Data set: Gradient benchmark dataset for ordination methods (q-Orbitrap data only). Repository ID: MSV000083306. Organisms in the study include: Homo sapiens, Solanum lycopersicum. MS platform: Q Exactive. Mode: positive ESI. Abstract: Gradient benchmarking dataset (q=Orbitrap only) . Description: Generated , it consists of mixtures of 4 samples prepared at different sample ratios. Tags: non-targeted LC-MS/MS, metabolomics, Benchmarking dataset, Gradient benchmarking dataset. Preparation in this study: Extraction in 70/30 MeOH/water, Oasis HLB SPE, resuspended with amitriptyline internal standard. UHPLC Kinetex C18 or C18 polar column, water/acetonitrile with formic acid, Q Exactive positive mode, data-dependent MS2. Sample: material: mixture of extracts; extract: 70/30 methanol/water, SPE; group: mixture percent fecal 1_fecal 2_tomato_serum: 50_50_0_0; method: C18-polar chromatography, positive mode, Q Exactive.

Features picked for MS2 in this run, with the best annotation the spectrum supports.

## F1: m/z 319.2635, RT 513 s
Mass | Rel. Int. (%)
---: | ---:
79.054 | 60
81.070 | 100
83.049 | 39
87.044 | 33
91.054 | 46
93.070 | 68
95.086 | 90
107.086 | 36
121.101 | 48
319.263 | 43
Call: Composition C21H35O2+; not identified further.
Peak formulas, by exact mass: 319.263: C21H35O2+ precursor; 107.086: C8H11+; 95.086: C7H11+; 93.070: C7H9+; 91.054: C7H7+; 87.044: C4H7O2+; 83.049: C5H7O+; 81.070: C6H9+; 79.054: C6H7+

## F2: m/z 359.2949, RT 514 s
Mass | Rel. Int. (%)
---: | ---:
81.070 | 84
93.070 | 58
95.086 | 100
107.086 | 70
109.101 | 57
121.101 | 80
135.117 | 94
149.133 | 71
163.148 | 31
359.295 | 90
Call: Level 2: Lithocholic acid | C24H40O3 | [M+H-H2O]+ | CC(CCC(=O)O)C1CCC2C3CCC4CC(O)CCC4(C)C3CCC12C Stereochemistry is not determined.
Peak formulas, by exact mass: 359.295: C24H39O2+ precursor; 163.148: C12H19+ (C12H20O2 lost); 149.133: C11H17+; 109.101: C8H13+; 107.086: C8H11+; 95.086: C7H11+; 93.070: C7H9+; 81.070: C6H9+

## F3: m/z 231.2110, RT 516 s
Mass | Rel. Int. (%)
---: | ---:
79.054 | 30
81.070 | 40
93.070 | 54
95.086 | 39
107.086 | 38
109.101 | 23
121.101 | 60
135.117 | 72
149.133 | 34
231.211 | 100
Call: Composition C17H27+; not identified further.
Chance of each structure for C17H28O [M+H-H2O]+: OC1(C2CCC3CCCCC3C2)C2CCCCC21: 5%; 8-(cyclohepten-1-yl)spiro[4.5]decan-8-ol, OC1(C2=CCCCCC2)CCC2(CCCC2)CC1: 5%; di(cycloocten-1-yl)methanol, OC(C1=CCCCCCC1)C1=CCCCCCC1: 4%; other: 86%
Peak formulas, by exact mass: 231.211: C17H27+ precursor; 149.133: C11H17+ (C6H10 lost); 109.101: C8H13+ (C9H14 lost); 107.086: C8H11+ (C9H16 lost); 95.086: C7H11+ (C10H16 lost); 93.070: C7H9+ (C10H18 lost); 81.070: C6H9+ (C11H18 lost); 79.054: C6H7+ (C11H20 lost)

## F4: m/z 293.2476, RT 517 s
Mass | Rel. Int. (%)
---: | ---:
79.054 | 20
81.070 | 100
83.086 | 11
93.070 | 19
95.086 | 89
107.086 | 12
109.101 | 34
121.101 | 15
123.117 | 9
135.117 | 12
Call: Likely formula C19H32O2 ([M+H]+, ion C19H33O2+). Likely class: Fatty Acyls.
Peak formulas, by exact mass: 123.117: C9H15+ (C10H18O2 lost); 109.101: C8H13+ (C11H20O2 lost); 107.086: C8H11+ (C11H22O2 lost); 95.086: C7H11+ (C12H22O2 lost); 93.070: C7H9+; 83.086: C6H11+; 81.070: C6H9+; 79.054: C6H7+

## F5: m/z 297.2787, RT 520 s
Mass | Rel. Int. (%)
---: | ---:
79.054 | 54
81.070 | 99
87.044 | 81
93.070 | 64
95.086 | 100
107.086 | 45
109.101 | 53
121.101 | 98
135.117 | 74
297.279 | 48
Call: Likely formula C19H36O2 ([M+H]+, ion C19H37O2+).
Peak formulas, by exact mass: 297.279: C19H37O2+ precursor; 109.101: C8H13+ (C11H24O2 lost); 107.086: C8H11+ (C11H26O2 lost); 95.086: C7H11+; 93.070: C7H9+; 87.044: C4H7O2+; 81.070: C6H9+; 79.054: C6H7+

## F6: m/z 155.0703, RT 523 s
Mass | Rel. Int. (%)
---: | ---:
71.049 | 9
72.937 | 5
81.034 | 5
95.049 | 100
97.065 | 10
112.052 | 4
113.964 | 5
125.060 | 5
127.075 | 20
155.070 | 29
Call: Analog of 3,4-Dimethoxy-5-hydroxybenzaldehyde (COc1cc(C=O)cc(O)c1OC); mass difference -27.9949, -CO. (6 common, 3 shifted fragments) Formula C8H10O3, [M+H]+. Treat the relationship as a lead only.
Peak formulas, by exact mass: 155.070: C8H11O3+ precursor; 127.075: C7H11O2+ (CO lost); 95.049: C6H7O+ (C2H4O2 lost)

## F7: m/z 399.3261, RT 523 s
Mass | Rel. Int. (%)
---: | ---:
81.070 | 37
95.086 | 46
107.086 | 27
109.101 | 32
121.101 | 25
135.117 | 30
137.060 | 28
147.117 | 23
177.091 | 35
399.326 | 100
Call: Composition C27H43O2+; not identified further. Likely class: Steroids and steroid derivatives.
Chance of each structure: C=C(CCCC(C)C1CCC2C3CCC4CC(O)CCC4(C)C3CCC12C)C(=O)O as [M+H-H2O]+: 7%; 3beta,12alpha-Dihydroxy-5beta-cholestan-26-oic acid, CC(CCCC(C)C1CCC2C3CCC4CC(O)CCC4(C)C3CC(O)C12C)C(=O)O as [M+H-2H2O]+: 4%; other: 89%
Peak formulas, by exact mass: 399.326: C27H43O2+ precursor; 177.091: C11H13O2+; 147.117: C11H15+; 137.060: C8H9O2+; 109.101: C8H13+; 107.086: C8H11+; 95.086: C7H11+; 81.070: C6H9+

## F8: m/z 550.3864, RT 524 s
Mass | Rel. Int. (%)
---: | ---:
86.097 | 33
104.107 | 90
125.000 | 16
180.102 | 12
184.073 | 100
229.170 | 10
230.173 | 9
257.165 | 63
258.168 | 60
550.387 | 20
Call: [M+H]+ of LPC 20:1, C28H56NO7P (rule-based lipid annotation).
Peak formulas, by exact mass: 550.387: C28H57NO7P+ precursor; 184.073: C5H15NO4P+; 180.102: C10H14NO2+; 125.000: C2H6O4P+; 104.107: C5H14NO+; 86.097: C5H12N+

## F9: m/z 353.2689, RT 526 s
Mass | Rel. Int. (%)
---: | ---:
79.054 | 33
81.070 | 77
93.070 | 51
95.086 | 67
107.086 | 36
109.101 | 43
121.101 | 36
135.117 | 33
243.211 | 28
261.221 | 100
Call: [M+H]+ of MG 18:3, C21H36O4.
Peak formulas, by exact mass: 261.221: C18H29O+ (C3H8O3 lost); 243.211: C18H27+ (C3H10O4 lost); 109.101: C8H13+; 107.086: C8H11+; 95.086: C7H11+; 93.070: C7H9+; 81.070: C6H9+; 79.054: C6H7+

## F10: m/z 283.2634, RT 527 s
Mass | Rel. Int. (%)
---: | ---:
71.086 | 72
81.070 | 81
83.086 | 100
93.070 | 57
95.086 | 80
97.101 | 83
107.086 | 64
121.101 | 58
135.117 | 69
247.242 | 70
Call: C18H34O2, [M+H]+: FA 18:1 or an isomer (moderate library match). Double-bond position and branching are not determined. Compound class: fatty acid.
Peak formulas, by exact mass: 247.242: C18H31+ (2 H2O lost); 107.086: C8H11+ (C10H24O2 lost); 97.101: C7H13+ (C11H22O2 lost); 95.086: C7H11+ (C11H24O2 lost); 93.070: C7H9+ (C11H26O2 lost); 83.086: C6H11+; 81.070: C6H9+; 71.086: C5H11+

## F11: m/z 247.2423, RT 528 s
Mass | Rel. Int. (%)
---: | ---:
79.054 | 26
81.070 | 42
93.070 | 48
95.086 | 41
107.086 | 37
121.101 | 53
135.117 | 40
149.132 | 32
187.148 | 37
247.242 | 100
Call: Composition C18H31+; not identified further.
Peak formulas, by exact mass: 247.242: C18H31+ precursor; 149.132: C11H17+ (C7H14 lost); 107.086: C8H11+ (C10H20 lost); 95.086: C7H11+ (C11H20 lost); 93.070: C7H9+ (C11H22 lost); 81.070: C6H9+ (C12H22 lost); 79.054: C6H7+ (C12H24 lost)

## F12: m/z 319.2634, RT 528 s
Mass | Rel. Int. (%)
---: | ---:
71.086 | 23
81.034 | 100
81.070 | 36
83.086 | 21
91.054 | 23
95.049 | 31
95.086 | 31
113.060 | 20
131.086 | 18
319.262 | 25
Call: Composition C21H35O2+; not identified further.
Peak formulas, by exact mass: 319.262: C21H35O2+ precursor; 131.086: C10H11+ (C11H24O2 lost); 113.060: C6H9O2+; 95.086: C7H11+; 95.049: C6H7O+; 91.054: C7H7+; 83.086: C6H11+; 81.070: C6H9+; 81.034: C5H5O+; 71.086: C5H11+

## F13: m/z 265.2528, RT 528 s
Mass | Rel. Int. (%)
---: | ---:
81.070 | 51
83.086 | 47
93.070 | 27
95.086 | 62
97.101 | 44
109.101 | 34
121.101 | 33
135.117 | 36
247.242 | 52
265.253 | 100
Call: Composition C18H33O+; not identified further. Likely class: Fatty Acyls.
Peak formulas, by exact mass: 265.253: C18H33O+ precursor; 247.242: C18H31+ (H2O lost); 109.101: C8H13+ (C10H20O lost); 97.101: C7H13+ (C11H20O lost); 95.086: C7H11+ (C11H22O lost); 93.070: C7H9+ (C11H24O lost); 83.086: C6H11+ (C12H22O lost); 81.070: C6H9+ (C12H24O lost)

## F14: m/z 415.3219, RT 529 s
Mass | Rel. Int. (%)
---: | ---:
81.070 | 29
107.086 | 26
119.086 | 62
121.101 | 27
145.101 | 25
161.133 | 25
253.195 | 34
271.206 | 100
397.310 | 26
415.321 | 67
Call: Likely formula C27H42O3 ([M+H]+, ion C27H43O3+).
Chance of each structure for C27H42O3 [M+H]+: Smilagenone, CC1CCC2(OC1)OC1CC3C4CCC5CC(=O)CCC5(C)C4CCC3(C)C1C2C: 14%; CC1CCC2(OC1)OC1C(=O)C3C4CCC5CCCCC5(C)C4CCC3(C)C1C2C: 6%; CC1CCC2(OC1)OC1CC3C4CC(O)C5CC=CCC5(C)C4CCC3(C)C1C2C: 4%; CC1CCC2(OC1)OC1CC3C4CCC5CCCCC5(C)C4C(=O)CC3(C)C1C2C: 4%; other: 72%
Peak formulas, by exact mass: 415.321: C27H43O3+ precursor; 397.310: C27H41O2+ (H2O lost); 271.206: C19H27O+ (C8H16O2 lost); 253.195: C19H25+ (C8H18O3 lost); 161.133: C12H17+; 145.101: C11H13+; 119.086: C9H11+; 107.086: C8H11+; 81.070: C6H9+

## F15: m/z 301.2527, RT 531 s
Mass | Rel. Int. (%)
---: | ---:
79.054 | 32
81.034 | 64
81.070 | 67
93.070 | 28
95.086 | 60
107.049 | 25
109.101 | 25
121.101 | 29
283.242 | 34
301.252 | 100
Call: Composition C21H33O+; not identified further.
Peak formulas, by exact mass: 301.252: C21H33O+ precursor; 283.242: C21H31+ (H2O lost); 109.101: C8H13+ (C13H20O lost); 107.049: C7H7O+ (C14H26 lost); 95.086: C7H11+; 93.070: C7H9+; 81.070: C6H9+; 81.034: C5H5O+; 79.054: C6H7+

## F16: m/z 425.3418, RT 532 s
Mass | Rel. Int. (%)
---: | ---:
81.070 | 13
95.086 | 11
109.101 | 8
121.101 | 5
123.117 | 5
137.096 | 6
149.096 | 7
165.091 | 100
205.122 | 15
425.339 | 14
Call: Likely formula C29H44O2 ([M+H]+, ion C29H45O2+). Likely class: Prenol lipids.
Chance of each structure for C29H44O2 [M+H]+: alpha-Tocotrienol, CC(C)=CCCC(C)=CCCC(C)=CCCC1(C)CCc2c(C)c(O)c(C)c(C)c2O1: 55%; C=CC(=C(C)CCC=C(C)CCCC(C)C)C1(C)CCc2c(C)c(O)c(C)c(C)c2O1: 3%; other: 42%
Peak formulas, by exact mass: 425.339: C29H45O2+ precursor; 205.122: C13H17O2+; 165.091: C10H13O2+; 149.096: C10H13O+; 137.096: C9H13O+; 123.117: C9H15+; 109.101: C8H13+; 95.086: C7H11+; 81.070: C6H9+

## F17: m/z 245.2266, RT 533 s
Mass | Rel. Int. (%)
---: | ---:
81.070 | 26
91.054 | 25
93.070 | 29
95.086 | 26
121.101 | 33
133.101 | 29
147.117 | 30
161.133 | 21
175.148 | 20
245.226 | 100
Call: Composition C18H29+; not identified further.
Peak formulas, by exact mass: 245.226: C18H29+ precursor; 175.148: C13H19+ (C5H10 lost); 161.133: C12H17+ (C6H12 lost); 147.117: C11H15+ (C7H14 lost); 133.101: C10H13+ (C8H16 lost); 95.086: C7H11+ (C11H18 lost); 93.070: C7H9+ (C11H20 lost); 91.054: C7H7+ (C11H22 lost); 81.070: C6H9+ (C12H20 lost)

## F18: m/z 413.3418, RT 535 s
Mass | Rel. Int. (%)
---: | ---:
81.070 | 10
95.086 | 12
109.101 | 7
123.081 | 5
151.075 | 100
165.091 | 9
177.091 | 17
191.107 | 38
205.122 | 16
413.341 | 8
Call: Composition C28H45O2+; not identified further. Likely class: Prenol lipids.
Peak formulas, by exact mass: 413.341: C28H45O2+ precursor; 205.122: C13H17O2+; 191.107: C12H15O2+; 177.091: C11H13O2+; 165.091: C10H13O2+; 151.075: C9H11O2+; 123.081: C8H11O+; 109.101: C8H13+; 95.086: C7H11+; 81.070: C6H9+

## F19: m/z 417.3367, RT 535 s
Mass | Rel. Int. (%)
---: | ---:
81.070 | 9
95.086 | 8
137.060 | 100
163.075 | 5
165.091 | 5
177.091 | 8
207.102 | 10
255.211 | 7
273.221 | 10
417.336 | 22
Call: Composition C27H45O3+; not identified further.
Peak formulas, by exact mass: 417.336: C27H45O3+ precursor; 273.221: C19H29O+ (C8H16O2 lost); 255.211: C19H27+ (C8H18O3 lost); 207.102: C12H15O3+; 177.091: C11H13O2+; 165.091: C10H13O2+; 163.075: C10H11O2+; 137.060: C8H9O2+; 95.086: C7H11+; 81.070: C6H9+

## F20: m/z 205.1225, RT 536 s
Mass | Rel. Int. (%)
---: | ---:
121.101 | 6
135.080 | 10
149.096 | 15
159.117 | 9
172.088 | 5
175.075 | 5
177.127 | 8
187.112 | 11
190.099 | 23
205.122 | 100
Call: Composition C13H17O2+; not identified further.
Peak formulas, by exact mass: 205.122: C13H17O2+ precursor; 190.099: C12H14O2+•; 187.112: C13H15O+ (H2O lost); 177.127: C12H17O+ (CO lost); 175.075: C11H11O2+ (C2H6 lost); 172.088: C12H12O+•; 159.117: C12H15+ (CH2O2 lost); 149.096: C10H13O+ (C3H4O lost); 135.080: C9H11O+ (C4H6O lost)

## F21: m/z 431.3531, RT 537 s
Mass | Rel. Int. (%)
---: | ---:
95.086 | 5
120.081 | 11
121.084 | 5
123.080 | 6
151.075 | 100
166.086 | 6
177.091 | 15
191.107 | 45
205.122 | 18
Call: Formula only (level 4): ion C28H47O3+; adduct uncertain.
Peak formulas, by exact mass: 205.122: C13H17O2+; 191.107: C12H15O2+; 177.091: C11H13O2+; 151.075: C9H11O2+; 123.080: C8H11O+; 95.086: C7H11+

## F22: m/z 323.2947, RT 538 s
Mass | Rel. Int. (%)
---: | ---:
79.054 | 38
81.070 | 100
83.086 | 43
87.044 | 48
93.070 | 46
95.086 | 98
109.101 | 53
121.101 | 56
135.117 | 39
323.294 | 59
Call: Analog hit: FA 20:2 | [M+H]+ | delta +14.0157 | +CH2. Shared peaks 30, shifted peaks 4. Formula C21H38O2, [M+H]+. Most simply one more CH2 (methylated form or homolog), position undetermined. The formula is firmer than the structure.
Peak formulas, by exact mass: 323.294: C21H39O2+ precursor; 109.101: C8H13+; 95.086: C7H11+; 93.070: C7H9+; 83.086: C6H11+; 81.070: C6H9+; 79.054: C6H7+

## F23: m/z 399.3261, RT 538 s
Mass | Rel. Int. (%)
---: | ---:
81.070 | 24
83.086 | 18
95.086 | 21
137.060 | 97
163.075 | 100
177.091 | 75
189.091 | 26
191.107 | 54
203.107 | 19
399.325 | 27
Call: Composition C27H43O2+; not identified further. Likely class: Prenol lipids.
Peak formulas, by exact mass: 399.325: C27H43O2+ precursor; 203.107: C13H15O2+ (C14H28 lost); 191.107: C12H15O2+; 189.091: C12H13O2+; 177.091: C11H13O2+; 163.075: C10H11O2+; 137.060: C8H9O2+; 95.086: C7H11+; 83.086: C6H11+; 81.070: C6H9+

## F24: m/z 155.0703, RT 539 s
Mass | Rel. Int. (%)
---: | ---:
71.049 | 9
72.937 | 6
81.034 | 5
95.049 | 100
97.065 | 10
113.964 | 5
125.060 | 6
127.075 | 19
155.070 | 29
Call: Level 3: related to the [M+H]+ ion of 3,4-Dimethoxy-5-hydroxybenzaldehyde, COc1cc(C=O)cc(O)c1OC, with -CO (-27.9949 Da). (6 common, 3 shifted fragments) Formula C8H10O3, [M+H]+. The scaffold is a hypothesis.
Peak formulas, by exact mass: 155.070: C8H11O3+ precursor; 127.075: C7H11O2+ (CO lost); 95.049: C6H7O+ (C2H4O2 lost)

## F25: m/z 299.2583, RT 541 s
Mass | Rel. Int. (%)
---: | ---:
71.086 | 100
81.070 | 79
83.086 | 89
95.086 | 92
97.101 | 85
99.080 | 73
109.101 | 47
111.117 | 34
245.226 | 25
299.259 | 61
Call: Composition C18H35O3+; not identified further.
Peak formulas, by exact mass: 299.259: C18H35O3+ precursor; 245.226: C18H29+ (3 H2O lost); 111.117: C8H15+ (C10H20O3 lost); 109.101: C8H13+ (C10H22O3 lost); 99.080: C6H11O+; 97.101: C7H13+; 95.086: C7H11+; 83.086: C6H11+; 81.070: C6H9+; 71.086: C5H11+

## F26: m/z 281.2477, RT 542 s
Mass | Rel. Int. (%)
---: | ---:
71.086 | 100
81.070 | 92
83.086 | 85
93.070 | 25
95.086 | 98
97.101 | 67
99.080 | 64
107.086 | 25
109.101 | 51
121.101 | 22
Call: Composition C18H33O2+; not identified further. Likely class: Fatty Acyls.
Peak formulas, by exact mass: 109.101: C8H13+ (C10H20O2 lost); 107.086: C8H11+ (C10H22O2 lost); 99.080: C6H11O+ (C12H22O lost); 97.101: C7H13+ (C11H20O2 lost); 95.086: C7H11+ (C11H22O2 lost); 93.070: C7H9+ (C11H24O2 lost); 83.086: C6H11+ (C12H22O2 lost); 81.070: C6H9+; 71.086: C5H11+

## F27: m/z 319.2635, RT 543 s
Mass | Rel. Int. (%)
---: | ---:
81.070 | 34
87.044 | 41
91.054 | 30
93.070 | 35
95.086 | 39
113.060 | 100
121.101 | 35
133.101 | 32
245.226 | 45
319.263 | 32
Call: Composition C21H35O2+; not identified further.
Peak formulas, by exact mass: 319.263: C21H35O2+ precursor; 245.226: C18H29+ (C3H6O2 lost); 133.101: C10H13+ (C11H22O2 lost); 113.060: C6H9O2+; 95.086: C7H11+; 93.070: C7H9+; 91.054: C7H7+; 87.044: C4H7O2+; 81.070: C6H9+

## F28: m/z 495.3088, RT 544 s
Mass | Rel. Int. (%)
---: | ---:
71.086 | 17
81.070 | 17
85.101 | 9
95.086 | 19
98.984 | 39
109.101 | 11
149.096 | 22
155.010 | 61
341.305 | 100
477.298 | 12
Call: Composition C24H48O8P+; not identified further. Likely class: Glycerophospholipids.
Peak formulas, by exact mass: 477.298: C24H46O7P+ (H2O lost); 341.305: C21H41O3+ (C3H7O5P lost); 155.010: C3H8O5P+; 149.096: C10H13O+; 109.101: C8H13+; 98.984: H4O4P+; 95.086: C7H11+; 85.101: C6H13+; 81.070: C6H9+; 71.086: C5H11+

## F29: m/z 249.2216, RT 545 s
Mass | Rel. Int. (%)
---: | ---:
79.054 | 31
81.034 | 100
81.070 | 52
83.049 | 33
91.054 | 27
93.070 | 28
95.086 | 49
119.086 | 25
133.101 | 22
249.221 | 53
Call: Composition C17H29O+; not identified further.
Peak formulas, by exact mass: 249.221: C17H29O+ precursor; 133.101: C10H13+ (C7H16O lost); 119.086: C9H11+ (C8H18O lost); 95.086: C7H11+ (C10H18O lost); 93.070: C7H9+ (C10H20O lost); 91.054: C7H7+ (C10H22O lost); 83.049: C5H7O+ (C12H22 lost); 81.070: C6H9+ (C11H20O lost); 81.034: C5H5O+ (C12H24 lost); 79.054: C6H7+ (C11H22O lost)

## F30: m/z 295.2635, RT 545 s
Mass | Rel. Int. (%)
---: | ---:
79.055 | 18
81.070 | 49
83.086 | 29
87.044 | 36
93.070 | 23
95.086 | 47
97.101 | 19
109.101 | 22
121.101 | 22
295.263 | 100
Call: Composition C19H35O2+; not identified further.
Peak formulas, by exact mass: 295.263: C19H35O2+ precursor; 109.101: C8H13+ (C11H22O2 lost); 97.101: C7H13+ (C12H22O2 lost); 95.086: C7H11+; 93.070: C7H9+; 87.044: C4H7O2+; 83.086: C6H11+; 81.070: C6H9+; 79.055: C6H7+

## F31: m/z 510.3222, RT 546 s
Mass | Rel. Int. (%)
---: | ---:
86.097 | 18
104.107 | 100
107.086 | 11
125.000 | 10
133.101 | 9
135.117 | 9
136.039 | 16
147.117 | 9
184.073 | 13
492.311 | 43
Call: Tentative composition C31H44NO5+.
Peak formulas, by exact mass: 492.311: C31H42NO4+ (H2O lost); 184.073: C9H12O4+•; 147.117: C11H15+; 136.039: C7H6NO2+; 133.101: C10H13+; 107.086: C8H11+; 104.107: C5H14NO+; 86.097: C5H12N+

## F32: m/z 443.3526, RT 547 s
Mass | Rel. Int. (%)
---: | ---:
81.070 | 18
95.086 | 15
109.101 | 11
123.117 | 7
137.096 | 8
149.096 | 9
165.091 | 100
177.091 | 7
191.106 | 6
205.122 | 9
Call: Composition C29H47O3+; not identified further.
Peak formulas, by exact mass: 205.122: C13H17O2+; 191.106: C12H15O2+; 177.091: C11H13O2+; 165.091: C10H13O2+; 149.096: C10H13O+; 137.096: C9H13O+; 123.117: C9H15+; 109.101: C8H13+; 95.086: C7H11+; 81.070: C6H9+

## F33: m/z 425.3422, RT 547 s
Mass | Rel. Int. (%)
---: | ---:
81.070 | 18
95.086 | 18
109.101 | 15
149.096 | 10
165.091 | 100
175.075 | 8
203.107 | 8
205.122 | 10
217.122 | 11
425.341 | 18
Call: Likely formula C29H44O2 ([M+H]+, ion C29H45O2+).
Chance of each structure for C29H44O2 [M+H]+: alpha-Tocotrienol, CC(C)=CCCC(C)=CCCC(C)=CCCC1(C)CCc2c(C)c(O)c(C)c(C)c2O1: 55%; C=CC(=C(C)CCC=C(C)CCCC(C)C)C1(C)CCc2c(C)c(O)c(C)c(C)c2O1: 3%; other: 42%
Peak formulas, by exact mass: 425.341: C29H45O2+ precursor; 217.122: C14H17O2+; 205.122: C13H17O2+; 203.107: C13H15O2+; 175.075: C11H11O2+; 165.091: C10H13O2+; 149.096: C10H13O+; 109.101: C8H13+; 95.086: C7H11+; 81.070: C6H9+

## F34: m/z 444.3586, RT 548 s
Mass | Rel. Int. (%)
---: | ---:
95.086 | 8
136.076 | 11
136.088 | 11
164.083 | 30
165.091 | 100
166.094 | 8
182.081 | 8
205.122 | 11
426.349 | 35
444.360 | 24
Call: Precursor ion composition C27H46N3O2+; no structure assigned.
Peak formulas, by exact mass: 444.360: C27H46N3O2+ precursor; 426.349: C27H44N3O+ (H2O lost); 205.122: C13H17O2+; 165.091: C10H13O2+; 164.083: C10H12O2+•; 136.088: C9H12O+•; 136.076: C8H10NO+; 95.086: C7H11+

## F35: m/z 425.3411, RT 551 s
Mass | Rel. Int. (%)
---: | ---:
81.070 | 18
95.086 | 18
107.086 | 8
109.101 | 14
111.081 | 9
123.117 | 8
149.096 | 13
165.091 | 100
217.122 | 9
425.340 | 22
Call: Likely formula C29H44O2 ([M+H]+, ion C29H45O2+).
Chance of each structure for C29H44O2 [M+H]+: alpha-Tocotrienol, CC(C)=CCCC(C)=CCCC(C)=CCCC1(C)CCc2c(C)c(O)c(C)c(C)c2O1: 55%; C=CC(=C(C)CCC=C(C)CCCC(C)C)C1(C)CCc2c(C)c(O)c(C)c(C)c2O1: 3%; other: 42%
Peak formulas, by exact mass: 425.340: C29H45O2+ precursor; 217.122: C14H17O2+; 165.091: C10H13O2+; 149.096: C10H13O+; 123.117: C9H15+; 111.081: C7H11O+; 109.101: C8H13+; 107.086: C8H11+; 95.086: C7H11+; 81.070: C6H9+

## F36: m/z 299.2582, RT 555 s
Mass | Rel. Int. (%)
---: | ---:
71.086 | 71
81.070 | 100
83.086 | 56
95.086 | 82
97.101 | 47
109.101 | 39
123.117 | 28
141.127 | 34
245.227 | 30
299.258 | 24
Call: Composition C18H35O3+; not identified further. Likely class: Fatty Acyls.
Peak formulas, by exact mass: 299.258: C18H35O3+ precursor; 245.227: C18H29+ (3 H2O lost); 141.127: C9H17O+ (C9H18O2 lost); 123.117: C9H15+ (C9H20O3 lost); 109.101: C8H13+ (C10H22O3 lost); 97.101: C7H13+; 95.086: C7H11+; 83.086: C6H11+; 81.070: C6H9+; 71.086: C5H11+

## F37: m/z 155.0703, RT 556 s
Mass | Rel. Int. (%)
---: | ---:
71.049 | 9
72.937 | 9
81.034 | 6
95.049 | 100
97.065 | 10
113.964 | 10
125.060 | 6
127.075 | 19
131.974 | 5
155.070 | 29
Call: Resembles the [M+H]+ spectrum of 3,4-Dimethoxy-5-hydroxybenzaldehyde (COc1cc(C=O)cc(O)c1OC, m/z 183.0652); the precursor differs by -CO. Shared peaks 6, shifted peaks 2. Formula C8H10O3, [M+H]+. The scaffold is a hypothesis.
Peak formulas, by exact mass: 155.070: C8H11O3+ precursor; 127.075: C7H11O2+ (CO lost); 95.049: C6H7O+ (C2H4O2 lost)

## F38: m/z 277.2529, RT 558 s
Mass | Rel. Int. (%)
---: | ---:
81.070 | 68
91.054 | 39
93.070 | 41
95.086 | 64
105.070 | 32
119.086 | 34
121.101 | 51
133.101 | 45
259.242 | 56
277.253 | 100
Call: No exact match. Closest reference: FA 18:2 ([M+H-H2O]+ 263.2369), shifted by +14.0157 (+CH2). 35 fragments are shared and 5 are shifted. Ion formula C19H33O+. Probably one more CH2 (methylated form or homolog); the site is not known. The formula is firmer than the structure.
Peak formulas, by exact mass: 277.253: C19H33O+ precursor; 259.242: C19H31+ (H2O lost); 133.101: C10H13+ (C9H20O lost); 119.086: C9H11+ (C10H22O lost); 105.070: C8H9+ (C11H24O lost); 95.086: C7H11+ (C12H22O lost); 93.070: C7H9+ (C12H24O lost); 91.054: C7H7+ (C12H26O lost); 81.070: C6H9+ (C13H24O lost)
